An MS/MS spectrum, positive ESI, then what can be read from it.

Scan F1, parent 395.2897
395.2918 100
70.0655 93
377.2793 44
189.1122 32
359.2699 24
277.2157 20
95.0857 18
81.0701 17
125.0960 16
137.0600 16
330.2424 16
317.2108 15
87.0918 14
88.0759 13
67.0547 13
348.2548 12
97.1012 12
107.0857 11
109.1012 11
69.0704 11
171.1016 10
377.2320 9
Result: The ion is C22H39N2O4+. Confidence 0.97. It comes off at 227 s.
Fragment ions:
  m/z 395.2918 precursor
  m/z 377.2793 C22H37N2O3+
  m/z 359.2699 C22H35N2O2+
  m/z 348.2548 C21H34NO3+
  m/z 330.2424 C21H32NO2+
  m/z 317.2108 C20H29O3+
  m/z 277.2157 C18H29O2+
  m/z 189.1122 C9H17O4+
  m/z 171.1016 C9H15O3+
  m/z 137.0600 C8H9O2+
  m/z 125.0960 C8H13O+
  m/z 109.1012 C8H13+
  m/z 107.0857 C8H11+
  m/z 97.1012 C7H13+
  m/z 95.0857 C7H11+
  m/z 88.0759 C4H10NO+
  m/z 87.0918 C4H11N2+
  m/z 81.0701 C6H9+
  m/z 70.0655 C4H8N+
  m/z 69.0704 C5H9+
  m/z 67.0547 C5H7+

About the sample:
Sample origin: Mus musculus
Mass spectrometer: QExactive
Study design: Male DBA/2J mice were treated chronically with paroxetine, an SSRI antidepressant, or vehicle for two weeks. Fecal pellets were collected after 1 and 2 weeks to test how the drug changes the fecal metabolome, especially bile acids.
This injection: strain: DBA/2J; time: 1 week; material: feces
Study: Mouse Paroxetine administration
